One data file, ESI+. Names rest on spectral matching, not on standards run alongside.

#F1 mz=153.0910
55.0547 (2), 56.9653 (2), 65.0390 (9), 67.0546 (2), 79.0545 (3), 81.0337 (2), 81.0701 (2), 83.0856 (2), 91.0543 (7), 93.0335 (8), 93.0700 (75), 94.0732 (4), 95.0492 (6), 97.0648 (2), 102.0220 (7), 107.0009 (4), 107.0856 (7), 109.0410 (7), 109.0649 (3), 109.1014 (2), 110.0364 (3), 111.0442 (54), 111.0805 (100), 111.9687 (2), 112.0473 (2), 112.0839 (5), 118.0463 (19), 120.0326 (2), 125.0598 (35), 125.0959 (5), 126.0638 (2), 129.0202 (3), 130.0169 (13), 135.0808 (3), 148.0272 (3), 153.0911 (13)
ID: The ion is C9H13O2+. (p = 1.00). Eluted at 113 s.
Fragment ions: 153.0911 precursor | 125.0959 C8H13O+ loss of CO | 125.0598 C7H9O2+ loss of C2H4 | 111.0805 C7H11O+ loss of C2H2O | 111.0442 C6H7O2+ loss of C3H6 | 107.0856 C8H11+ loss of CH2O2 | 95.0492 C6H7O+ loss of C3H6O | 93.0700 C7H9+ loss of C2H4O2 | 93.0335 C6H5O+ loss of C3H8O | 91.0543 C7H7+ loss of C2H6O2 | 65.0390 C5H5+ loss of C4H8O2

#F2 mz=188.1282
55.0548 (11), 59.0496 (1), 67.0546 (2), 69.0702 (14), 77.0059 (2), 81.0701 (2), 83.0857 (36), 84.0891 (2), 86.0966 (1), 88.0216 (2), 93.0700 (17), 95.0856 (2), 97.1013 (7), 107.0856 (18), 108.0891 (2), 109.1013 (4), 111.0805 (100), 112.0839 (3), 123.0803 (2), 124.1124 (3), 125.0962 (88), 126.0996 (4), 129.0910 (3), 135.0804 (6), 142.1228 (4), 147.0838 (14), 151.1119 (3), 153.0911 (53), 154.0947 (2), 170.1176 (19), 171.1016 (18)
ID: The ion is C9H18NO3+. (p = 1.00). Eluted at 114 s.
Fragment ions: 171.1016 C9H15O3+ loss of NH3 | 170.1176 C9H16NO2+ loss of H2O | 153.0911 C9H13O2+ loss of H2O + NH3 | 135.0804 C9H11O+ loss of 2 H2O + NH3 | 125.0962 C8H13O+ loss of CH5NO2 | 111.0805 C7H11O+ loss of C2H7NO2 | 109.1013 C8H13+ loss of CH5NO3 | 107.0856 C8H11+ loss of CH7NO3 | 97.1013 C7H13+ loss of C2H5NO3 | 93.0700 C7H9+ loss of C2H9NO3 | 83.0857 C6H11+ | 69.0702 C5H9+ | 55.0548 C4H7+

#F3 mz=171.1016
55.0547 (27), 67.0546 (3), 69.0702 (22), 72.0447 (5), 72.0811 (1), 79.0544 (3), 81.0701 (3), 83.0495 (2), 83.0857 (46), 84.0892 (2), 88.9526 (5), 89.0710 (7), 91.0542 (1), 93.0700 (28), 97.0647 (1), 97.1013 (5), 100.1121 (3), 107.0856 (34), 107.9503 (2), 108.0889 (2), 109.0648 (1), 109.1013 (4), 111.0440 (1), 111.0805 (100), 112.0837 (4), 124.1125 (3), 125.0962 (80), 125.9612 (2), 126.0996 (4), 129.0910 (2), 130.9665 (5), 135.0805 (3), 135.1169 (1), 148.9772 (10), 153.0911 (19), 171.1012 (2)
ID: The ion is C9H15O3+. (p = 1.00). Eluted at 114 s.
Fragment ions: 171.1012 precursor | 153.0911 C9H13O2+ loss of H2O | 125.0962 C8H13O+ loss of CH2O2 | 111.0805 C7H11O+ loss of C2H4O2 | 107.0856 C8H11+ loss of CH2O2 + H2O | 97.1013 C7H13+ loss of C2H2O3 | 93.0700 C7H9+ loss of C2H6O3 | 83.0857 C6H11+ loss of C3H4O3 | 69.0702 C5H9+ | 55.0547 C4H7+

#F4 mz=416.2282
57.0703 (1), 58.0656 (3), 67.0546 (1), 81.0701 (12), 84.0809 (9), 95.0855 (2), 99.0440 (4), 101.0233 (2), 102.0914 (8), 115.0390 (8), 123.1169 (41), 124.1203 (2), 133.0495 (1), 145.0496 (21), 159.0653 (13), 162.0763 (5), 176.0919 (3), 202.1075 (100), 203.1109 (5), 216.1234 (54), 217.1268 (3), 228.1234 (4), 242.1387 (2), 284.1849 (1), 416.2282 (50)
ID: C20H34NO8+; most likely C20H33NO8 as [M+H]+. No structure assigned. (p = 0.95). Eluted at 116 s.
Fragment ions: 416.2282 precursor | 216.1234 C10H18NO4+ | 202.1075 C9H16NO4+ | 162.0763 C6H12NO4+ | 159.0653 C7H11O4+ | 145.0496 C6H9O4+ | 123.1169 C9H15+ | 115.0390 C5H7O3+ | 102.0914 C5H12NO+ | 99.0440 C5H7O2+ | 84.0809 C5H10N+ | 81.0701 C6H9+

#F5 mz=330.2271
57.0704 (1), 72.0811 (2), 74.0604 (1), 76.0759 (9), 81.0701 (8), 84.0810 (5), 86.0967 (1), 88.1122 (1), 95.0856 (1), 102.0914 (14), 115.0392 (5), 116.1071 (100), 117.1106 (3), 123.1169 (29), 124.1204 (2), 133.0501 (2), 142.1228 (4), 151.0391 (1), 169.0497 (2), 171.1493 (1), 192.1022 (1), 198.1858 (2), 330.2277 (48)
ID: C17H32NO5+; most likely C17H31NO5 as [M+H]+. No structure assigned. Class: Fatty Acyls. (p = 0.96). Eluted at 116 s.
Fragment ions: 330.2277 precursor | 123.1169 C9H15+ | 116.1071 C6H14NO+ | 115.0392 C5H7O3+ | 102.0914 C5H12NO+ | 84.0810 C5H10N+ | 81.0701 C6H9+ | 76.0759 C3H10NO+
Chance of each structure for C17H31NO5 [M+H]+: COCCN1C(C)(C)CC(OC(=O)CCCC(=O)O)CC1(C)C (in silico), p=9% | COCCN1C(C)(C)CC(OC(=O)CCC(=O)OC)CC1(C)C (in silico), p=6% | not listed, p=85%

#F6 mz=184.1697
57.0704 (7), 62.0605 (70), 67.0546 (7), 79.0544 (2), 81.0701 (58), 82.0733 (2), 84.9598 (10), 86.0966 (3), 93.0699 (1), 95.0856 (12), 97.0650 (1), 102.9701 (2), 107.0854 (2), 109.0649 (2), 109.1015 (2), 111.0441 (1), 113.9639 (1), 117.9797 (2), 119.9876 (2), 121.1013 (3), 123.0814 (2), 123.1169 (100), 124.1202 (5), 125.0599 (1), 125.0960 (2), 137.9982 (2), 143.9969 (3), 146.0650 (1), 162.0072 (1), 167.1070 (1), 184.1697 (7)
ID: The ion is C11H22NO+. (p = 0.99). Eluted at 116 s.
Fragment ions: 184.1697 precursor | 123.1169 C9H15+ loss of C2H7NO | 95.0856 C7H11+ loss of C4H11NO | 81.0701 C6H9+ | 67.0546 C5H7+ | 62.0605 C2H8NO+ | 57.0704 C4H9+

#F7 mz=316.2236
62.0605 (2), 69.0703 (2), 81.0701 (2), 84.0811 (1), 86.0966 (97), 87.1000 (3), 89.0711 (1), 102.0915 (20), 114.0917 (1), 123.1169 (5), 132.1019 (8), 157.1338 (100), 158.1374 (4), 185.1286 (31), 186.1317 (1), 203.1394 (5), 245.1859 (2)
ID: C15H30N3O4+; most likely C15H29N3O4 as [M+H]+. No structure assigned. (p = 0.99). Eluted at 117 s.
Fragment ions: 203.1394 C9H19N2O3+ | 185.1286 C9H17N2O2+ | 157.1338 C8H17N2O+ | 132.1019 C6H14NO2+ | 123.1169 C9H15+ | 102.0915 C5H12NO+ | 86.0966 C5H12N+
Chance of each structure for C15H29N3O4 [M+H]+: Ala-Ile-Ile, CCC(C)C(NC(=O)C(NC(=O)C(C)N)C(C)CC)C(=O)O, p=8% | Ala-Ile-Leu, CCC(C)C(NC(=O)C(C)N)C(=O)NC(CC(C)C)C(=O)O, p=6% | Ala-Leu-Ile, CCC(C)C(NC(=O)C(CC(C)C)NC(=O)C(C)N)C(=O)O, p=5% | Ala-Leu-Leu, CC(C)CC(NC(=O)C(CC(C)C)NC(=O)C(C)N)C(=O)O, p=3% | not listed, p=78%

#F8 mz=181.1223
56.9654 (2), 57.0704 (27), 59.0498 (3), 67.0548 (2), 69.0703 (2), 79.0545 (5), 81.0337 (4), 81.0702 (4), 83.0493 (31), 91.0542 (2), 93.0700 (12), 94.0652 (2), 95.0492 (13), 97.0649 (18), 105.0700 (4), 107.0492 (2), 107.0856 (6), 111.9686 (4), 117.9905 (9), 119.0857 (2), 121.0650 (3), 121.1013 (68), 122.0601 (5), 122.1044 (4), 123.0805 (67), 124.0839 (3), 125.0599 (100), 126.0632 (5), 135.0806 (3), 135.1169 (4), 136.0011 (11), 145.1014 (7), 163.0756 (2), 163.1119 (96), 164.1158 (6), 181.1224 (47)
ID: The ion is C11H17O2+. (p = 1.00). Eluted at 118 s.
Fragment ions: 181.1224 precursor | 163.1119 C11H15O+ loss of H2O | 145.1014 C11H13+ loss of 2 H2O | 135.1169 C10H15+ loss of CH2O2 | 125.0599 C7H9O2+ loss of C4H8 | 123.0805 C8H11O+ loss of C3H6O | 121.1013 C9H13+ loss of C2H4O2 | 107.0856 C8H11+ loss of C3H6O2 | 97.0649 C6H9O+ loss of C5H8O | 95.0492 C6H7O+ loss of C5H10O | 93.0700 C7H9+ loss of C4H8O2 | 83.0493 C5H7O+ loss of C6H10O | 79.0545 C6H7+ | 57.0704 C4H9+

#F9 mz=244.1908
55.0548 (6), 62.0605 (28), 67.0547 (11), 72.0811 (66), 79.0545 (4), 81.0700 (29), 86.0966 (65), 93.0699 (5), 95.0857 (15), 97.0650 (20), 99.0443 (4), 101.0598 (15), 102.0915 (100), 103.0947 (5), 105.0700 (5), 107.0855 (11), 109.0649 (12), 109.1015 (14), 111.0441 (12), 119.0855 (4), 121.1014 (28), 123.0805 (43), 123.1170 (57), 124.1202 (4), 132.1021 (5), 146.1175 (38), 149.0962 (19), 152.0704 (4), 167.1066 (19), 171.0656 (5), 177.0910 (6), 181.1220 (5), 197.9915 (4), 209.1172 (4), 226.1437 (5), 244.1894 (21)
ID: The ion is C13H26NO3+. (p = 0.99). Eluted at 119 s.
Fragment ions: 244.1894 precursor | 181.1220 C11H17O2+ loss of C2H9NO | 167.1066 C10H15O2+ loss of C3H11NO | 149.0962 C10H13O+ loss of C3H13NO2 | 146.1175 C7H16NO2+ loss of C6H10O | 132.1021 C6H14NO2+ | 123.1170 C9H15+ | 123.0805 C8H11O+ | 121.1014 C9H13+ | 111.0441 C6H7O2+ | 109.1015 C8H13+ | 109.0649 C7H9O+ | 107.0855 C8H11+ | 105.0700 C8H9+ | 102.0915 C5H12NO+ | 101.0598 C5H9O2+ | 99.0443 C5H7O2+ | 97.0650 C6H9O+ | 95.0857 C7H11+ | 93.0699 C7H9+ | 86.0966 C5H12N+ | 81.0700 C6H9+ | 79.0545 C6H7+ | 72.0811 C4H10N+ | 67.0547 C5H7+ | 62.0605 C2H8NO+ | 55.0548 C4H7+

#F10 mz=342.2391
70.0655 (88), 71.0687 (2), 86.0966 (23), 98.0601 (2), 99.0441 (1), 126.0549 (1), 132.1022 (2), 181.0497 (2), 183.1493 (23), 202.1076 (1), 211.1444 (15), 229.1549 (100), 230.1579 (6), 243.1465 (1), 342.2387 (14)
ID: [M+H]+ of diprotin A (C17H31N3O4); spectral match. CCC(C)C(N)C(=O)N1CCCC1C(=O)NC(C(=O)O)C(C)CC No standard was run, so an isomer is possible. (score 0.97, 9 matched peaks). Eluted at 120 s.
Fragment ions: 342.2387 precursor | 229.1549 C11H21N2O3+ | 211.1444 C11H19N2O2+ | 183.1493 C10H19N2O+ | 132.1022 C6H14NO2+ | 126.0549 C6H8NO2+ | 98.0601 C5H8NO+ | 86.0966 C5H12N+ | 70.0655 C4H8N+

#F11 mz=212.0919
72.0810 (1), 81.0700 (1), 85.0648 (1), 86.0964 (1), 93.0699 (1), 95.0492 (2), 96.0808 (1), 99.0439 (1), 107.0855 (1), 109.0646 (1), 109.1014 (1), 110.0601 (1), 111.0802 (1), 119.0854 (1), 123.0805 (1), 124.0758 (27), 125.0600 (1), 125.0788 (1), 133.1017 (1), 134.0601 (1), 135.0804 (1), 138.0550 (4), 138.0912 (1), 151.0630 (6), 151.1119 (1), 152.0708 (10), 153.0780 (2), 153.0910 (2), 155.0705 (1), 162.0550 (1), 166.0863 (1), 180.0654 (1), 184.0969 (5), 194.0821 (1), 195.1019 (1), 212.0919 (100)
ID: C10H14NO4+; most likely C10H13NO4 as [M+H]+. No structure assigned. (p = 0.92). Eluted at 121 s.
Fragment ions: 212.0919 precursor | 184.0969 C9H14NO3+ loss of CO | 180.0654 C9H10NO3+ loss of CH4O | 153.0910 C9H13O2+ loss of CHNO2 | 152.0708 C8H10NO2+ loss of C2H4O2 | 151.0630 C8H9NO2+• | 138.0550 C7H8NO2+ loss of C3H6O2 | 124.0758 C7H10NO+ loss of C3H4O3 | 110.0601 C6H8NO+ | 107.0855 C8H11+ | 99.0439 C5H7O2+ | 95.0492 C6H7O+

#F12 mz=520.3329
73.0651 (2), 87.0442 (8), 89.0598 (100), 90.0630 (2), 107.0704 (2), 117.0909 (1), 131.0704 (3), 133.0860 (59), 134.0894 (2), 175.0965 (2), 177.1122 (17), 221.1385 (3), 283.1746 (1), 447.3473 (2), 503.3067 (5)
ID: Level 2: undecaethylene glycol | C22H46O12 | [M+NH4]+ | OCCOCCOCCOCCOCCOCCOCCOCCOCCOCCOCCO. Belongs to Organic oxygen compounds > Organooxygen compounds. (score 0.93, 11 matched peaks). Eluted at 122 s.
Fragment ions: 503.3067 C22H47O12+ loss of NH3 | 221.1385 C10H21O5+ (piece *CCOCCOCCOCCOCCO) | 177.1122 C8H17O4+ (piece *CCOCCOCCOCCO) | 175.0965 C8H15O4+ | 133.0860 C6H13O3+ (piece *CCOCCOCCO) | 131.0704 C6H11O3+ | 89.0598 C4H9O2+ (piece *CCOCCO) | 87.0442 C4H7O2+ | 73.0651 C4H9O+

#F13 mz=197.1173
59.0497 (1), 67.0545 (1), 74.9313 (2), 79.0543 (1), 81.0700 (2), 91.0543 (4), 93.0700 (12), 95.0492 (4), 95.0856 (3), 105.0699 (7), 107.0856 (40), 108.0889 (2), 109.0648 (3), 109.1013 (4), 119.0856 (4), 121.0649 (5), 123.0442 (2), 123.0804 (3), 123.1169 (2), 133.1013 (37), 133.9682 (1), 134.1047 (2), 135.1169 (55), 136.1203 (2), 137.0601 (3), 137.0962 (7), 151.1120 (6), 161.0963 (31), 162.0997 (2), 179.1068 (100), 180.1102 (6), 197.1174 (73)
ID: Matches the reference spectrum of Loliolide. Formula C11H16O3, ion [M+H]+, structure CC1(C)CC(O)CC2(C)OC(=O)C=C12. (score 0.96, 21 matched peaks). Eluted at 123 s.
Fragment ions: 197.1174 precursor | 179.1068 C11H15O2+ loss of H2O | 161.0963 C11H13O+ loss of 2 H2O | 151.1120 C10H15O+ loss of CH2O2 | 137.0962 C9H13O+ loss of C2H4O2 | 137.0601 C8H9O2+ loss of C3H8O | 135.1169 C10H15+ loss of CH2O3 | 133.1013 C10H13+ loss of CH2O2 + H2O | 123.1169 C9H15+ loss of C2H2O3 | 123.0804 C8H11O+ loss of C3H6O2 | 123.0442 C7H7O2+ loss of C4H10O | 121.0649 C8H9O+ loss of C3H8O2 | 119.0856 C9H11+ loss of C2H6O3 | 109.1013 C8H13+ loss of C3H4O3 | 109.0648 C7H9O+ loss of C4H8O2 | 107.0856 C8H11+ loss of C3H6O3 | 105.0699 C8H9+ loss of C3H8O3 | 95.0856 C7H11+ | 95.0492 C6H7O+ | 93.0700 C7H9+ | 91.0543 C7H7+ | 81.0700 C6H9+ | 79.0543 C6H7+

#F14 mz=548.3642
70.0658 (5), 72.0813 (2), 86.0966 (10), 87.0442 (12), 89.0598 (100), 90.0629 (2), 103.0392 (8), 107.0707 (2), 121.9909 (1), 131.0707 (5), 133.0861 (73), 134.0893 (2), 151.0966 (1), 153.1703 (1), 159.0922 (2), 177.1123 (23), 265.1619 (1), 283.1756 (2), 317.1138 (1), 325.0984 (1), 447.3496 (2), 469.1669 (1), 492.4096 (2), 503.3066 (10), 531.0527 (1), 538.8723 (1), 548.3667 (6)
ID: C24H54NO12+; most likely C24H50O12 as [M+NH4]+. No structure assigned. Class: Organooxygen compounds. (p = 0.93). Eluted at 123 s.
Fragment ions: 548.3667 precursor | 503.3066 C22H47O12+ loss of C2H7N | 177.1123 C8H17O4+ | 133.0861 C6H13O3+ | 131.0707 C6H11O3+ | 103.0392 C4H7O3+ | 89.0598 C4H9O2+ | 87.0442 C4H7O2+
Chance of each structure for C24H50O12 [M+NH4]+: CCOCCOCCOCCOCCOCCOCCOCCOCCOCCOCCOCCO (in silico), p=13% | not listed, p=87%

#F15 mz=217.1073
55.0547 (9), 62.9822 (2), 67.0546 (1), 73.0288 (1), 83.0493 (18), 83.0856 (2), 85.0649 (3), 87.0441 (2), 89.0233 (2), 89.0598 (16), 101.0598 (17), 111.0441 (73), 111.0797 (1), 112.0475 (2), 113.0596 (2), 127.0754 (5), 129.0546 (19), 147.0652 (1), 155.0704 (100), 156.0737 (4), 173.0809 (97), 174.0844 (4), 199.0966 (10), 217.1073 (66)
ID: The ion is C10H17O5+. (p = 0.99). Eluted at 123 s.
Fragment ions: 217.1073 precursor | 199.0966 C10H15O4+ loss of H2O | 173.0809 C8H13O4+ loss of C2H4O | 155.0704 C8H11O3+ loss of C2H6O2 | 129.0546 C6H9O3+ loss of C4H8O2 | 127.0754 C7H11O2+ loss of C3H6O3 | 111.0441 C6H7O2+ | 101.0598 C5H9O2+ | 89.0598 C4H9O2+ | 83.0493 C5H7O+ | 55.0547 C4H7+

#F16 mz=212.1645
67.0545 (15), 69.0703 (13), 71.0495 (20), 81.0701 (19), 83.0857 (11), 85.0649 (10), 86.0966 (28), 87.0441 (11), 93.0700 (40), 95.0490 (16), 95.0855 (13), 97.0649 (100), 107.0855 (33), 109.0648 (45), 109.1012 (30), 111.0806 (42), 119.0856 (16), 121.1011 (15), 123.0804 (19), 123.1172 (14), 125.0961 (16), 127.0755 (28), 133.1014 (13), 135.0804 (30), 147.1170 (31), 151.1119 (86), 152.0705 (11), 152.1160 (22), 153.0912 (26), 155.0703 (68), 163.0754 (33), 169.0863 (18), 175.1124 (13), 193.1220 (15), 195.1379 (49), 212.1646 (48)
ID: The ion is C12H22NO2+. (p = 1.00). Eluted at 125 s.
Fragment ions: 212.1646 precursor | 195.1379 C12H19O2+ loss of NH3 | 153.0912 C9H13O2+ loss of C3H9N | 151.1119 C10H15O+ loss of C2H7NO | 147.1170 C11H15+ loss of CH7NO2 | 135.0804 C9H11O+ loss of C3H11NO | 133.1014 C10H13+ loss of C2H9NO2 | 127.0755 C7H11O2+ loss of C5H11N | 125.0961 C8H13O+ loss of C4H9NO | 123.1172 C9H15+ loss of C3H7NO2 | 123.0804 C8H11O+ loss of C4H11NO | 121.1011 C9H13+ loss of C3H9NO2 | 119.0856 C9H11+ loss of C3H11NO2 | 111.0806 C7H11O+ | 109.1012 C8H13+ | 109.0648 C7H9O+ | 107.0855 C8H11+ | 97.0649 C6H9O+ | 95.0855 C7H11+ | 95.0490 C6H7O+ | 93.0700 C7H9+ | 87.0441 C4H7O2+ | 85.0649 C5H9O+ | 83.0857 C6H11+ | 81.0701 C6H9+ | 71.0495 C4H7O+ | 69.0703 C5H9+ | 67.0545 C5H7+

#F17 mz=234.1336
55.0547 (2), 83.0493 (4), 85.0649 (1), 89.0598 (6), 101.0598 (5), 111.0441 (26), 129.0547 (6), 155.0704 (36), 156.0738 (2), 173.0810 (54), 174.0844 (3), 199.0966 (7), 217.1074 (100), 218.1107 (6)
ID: The ion is C10H20NO5+. (p = 1.00). Eluted at 125 s.
Fragment ions: 217.1074 C10H17O5+ loss of NH3 | 199.0966 C10H15O4+ loss of H2O + NH3 | 173.0810 C8H13O4+ loss of C2H7NO | 155.0704 C8H11O3+ loss of C2H9NO2 | 129.0547 C6H9O3+ | 111.0441 C6H7O2+ | 101.0598 C5H9O2+ | 89.0598 C4H9O2+

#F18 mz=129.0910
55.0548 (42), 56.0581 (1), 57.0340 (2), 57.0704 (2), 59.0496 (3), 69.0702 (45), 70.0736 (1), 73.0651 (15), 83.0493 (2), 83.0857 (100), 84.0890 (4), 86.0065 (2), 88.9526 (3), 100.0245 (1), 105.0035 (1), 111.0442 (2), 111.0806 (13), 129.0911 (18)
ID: C7H13O2+; most likely C7H12O2 as [M+H]+. No structure assigned. Class: Lactones. (p = 0.93). Eluted at 125 s.
Fragment ions: 129.0911 precursor | 111.0806 C7H11O+ loss of H2O | 83.0857 C6H11+ loss of CH2O2 | 73.0651 C4H9O+ loss of C3H4O | 69.0702 C5H9+ loss of C2H4O2 | 55.0548 C4H7+ loss of C3H6O2
Chance of each structure for C7H12O2 [M+H]+: CCC1CCCC(=O)O1, p=4% | 4-butan-2-yloxetan-2-one, CCC(C)C1CC(=O)O1, p=4% | CC1CCC(=O)OC1C, p=4% | not listed, p=88%

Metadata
Source given for the study: environmental samples
Acquired on: Q Exactive
Preparation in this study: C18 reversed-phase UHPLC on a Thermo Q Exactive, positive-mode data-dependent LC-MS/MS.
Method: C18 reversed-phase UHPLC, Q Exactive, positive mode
Title: EMP 500 Metabolomics
